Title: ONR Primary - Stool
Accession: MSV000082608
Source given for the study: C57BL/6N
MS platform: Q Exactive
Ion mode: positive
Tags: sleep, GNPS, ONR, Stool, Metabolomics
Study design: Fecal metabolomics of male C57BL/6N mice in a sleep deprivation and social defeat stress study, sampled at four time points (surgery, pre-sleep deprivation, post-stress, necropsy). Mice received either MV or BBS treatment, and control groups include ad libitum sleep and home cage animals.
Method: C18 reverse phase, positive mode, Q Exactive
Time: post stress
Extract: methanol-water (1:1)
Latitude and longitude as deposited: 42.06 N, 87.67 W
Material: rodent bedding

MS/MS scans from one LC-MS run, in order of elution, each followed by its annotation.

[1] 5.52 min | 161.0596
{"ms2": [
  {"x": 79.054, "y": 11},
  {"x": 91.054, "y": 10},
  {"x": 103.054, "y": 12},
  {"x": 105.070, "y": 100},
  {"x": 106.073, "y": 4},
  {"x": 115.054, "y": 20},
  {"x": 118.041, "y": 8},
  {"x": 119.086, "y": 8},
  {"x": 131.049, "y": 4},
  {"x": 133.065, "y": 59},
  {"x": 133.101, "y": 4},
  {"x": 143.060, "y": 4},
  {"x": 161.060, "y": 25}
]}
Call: Assigned ions: 133.065 C9H9O+, 105.070 C8H9+. Composition C10H9O2+; not identified further. Estimated probability 1.00.

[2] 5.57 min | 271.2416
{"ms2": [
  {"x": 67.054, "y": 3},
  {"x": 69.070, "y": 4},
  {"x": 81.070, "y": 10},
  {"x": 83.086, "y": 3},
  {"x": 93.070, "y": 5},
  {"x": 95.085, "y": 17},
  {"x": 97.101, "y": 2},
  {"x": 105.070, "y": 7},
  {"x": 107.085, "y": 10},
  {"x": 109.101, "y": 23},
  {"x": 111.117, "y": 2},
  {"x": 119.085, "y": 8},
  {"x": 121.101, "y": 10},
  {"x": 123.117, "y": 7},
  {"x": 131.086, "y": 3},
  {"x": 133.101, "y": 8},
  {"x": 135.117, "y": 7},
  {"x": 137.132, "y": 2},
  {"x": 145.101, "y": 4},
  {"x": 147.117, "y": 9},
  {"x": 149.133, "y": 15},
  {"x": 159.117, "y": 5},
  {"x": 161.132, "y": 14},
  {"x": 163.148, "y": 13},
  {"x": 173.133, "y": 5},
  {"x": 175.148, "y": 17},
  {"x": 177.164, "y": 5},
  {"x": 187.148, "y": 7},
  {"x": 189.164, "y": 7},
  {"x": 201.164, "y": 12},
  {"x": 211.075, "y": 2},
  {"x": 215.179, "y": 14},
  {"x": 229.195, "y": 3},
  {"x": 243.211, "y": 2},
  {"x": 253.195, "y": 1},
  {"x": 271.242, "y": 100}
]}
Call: Composition C20H31+; not identified further. Estimated probability 1.00.

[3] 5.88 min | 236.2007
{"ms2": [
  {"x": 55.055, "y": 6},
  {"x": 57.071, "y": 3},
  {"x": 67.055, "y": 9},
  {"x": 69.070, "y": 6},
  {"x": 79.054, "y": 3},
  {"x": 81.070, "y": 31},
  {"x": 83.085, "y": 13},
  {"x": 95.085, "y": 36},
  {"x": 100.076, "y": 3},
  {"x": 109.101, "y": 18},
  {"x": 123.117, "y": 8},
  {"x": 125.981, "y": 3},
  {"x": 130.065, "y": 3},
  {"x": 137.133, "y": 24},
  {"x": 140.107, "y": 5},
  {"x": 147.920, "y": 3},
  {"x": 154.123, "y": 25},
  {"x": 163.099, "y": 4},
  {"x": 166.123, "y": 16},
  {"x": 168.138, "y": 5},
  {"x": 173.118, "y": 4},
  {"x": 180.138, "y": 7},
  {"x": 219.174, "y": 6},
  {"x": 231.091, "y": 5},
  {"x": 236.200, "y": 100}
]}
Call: Fragments: 95.085 C7H11+, 81.070 C6H9+. Composition C15H26NO+; not identified further. Estimated probability 0.99.

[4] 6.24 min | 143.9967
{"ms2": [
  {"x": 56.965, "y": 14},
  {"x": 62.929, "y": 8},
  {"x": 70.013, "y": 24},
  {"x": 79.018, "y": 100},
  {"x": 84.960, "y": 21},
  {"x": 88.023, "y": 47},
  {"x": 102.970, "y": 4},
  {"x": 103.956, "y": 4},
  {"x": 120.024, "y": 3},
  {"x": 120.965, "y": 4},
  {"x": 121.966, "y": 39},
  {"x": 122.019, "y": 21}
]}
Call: Unassigned.

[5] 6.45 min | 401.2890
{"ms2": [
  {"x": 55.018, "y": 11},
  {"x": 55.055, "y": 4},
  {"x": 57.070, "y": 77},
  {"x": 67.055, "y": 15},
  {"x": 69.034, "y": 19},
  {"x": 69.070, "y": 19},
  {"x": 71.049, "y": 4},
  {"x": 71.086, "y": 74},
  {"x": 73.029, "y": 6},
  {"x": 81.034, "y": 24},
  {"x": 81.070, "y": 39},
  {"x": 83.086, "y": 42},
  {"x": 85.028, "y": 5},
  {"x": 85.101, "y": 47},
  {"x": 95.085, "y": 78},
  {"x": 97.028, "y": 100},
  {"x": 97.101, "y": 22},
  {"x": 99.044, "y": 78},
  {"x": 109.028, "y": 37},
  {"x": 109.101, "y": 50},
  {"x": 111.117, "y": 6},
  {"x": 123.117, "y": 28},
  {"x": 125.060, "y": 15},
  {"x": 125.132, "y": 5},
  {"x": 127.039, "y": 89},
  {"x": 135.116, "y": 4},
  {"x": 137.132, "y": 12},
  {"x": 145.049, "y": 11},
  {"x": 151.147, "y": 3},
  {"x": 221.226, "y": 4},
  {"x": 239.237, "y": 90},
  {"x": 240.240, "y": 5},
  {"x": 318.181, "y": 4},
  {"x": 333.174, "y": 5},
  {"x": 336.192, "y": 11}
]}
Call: Composition C22H41O6+; not identified further. Estimated probability 1.00.
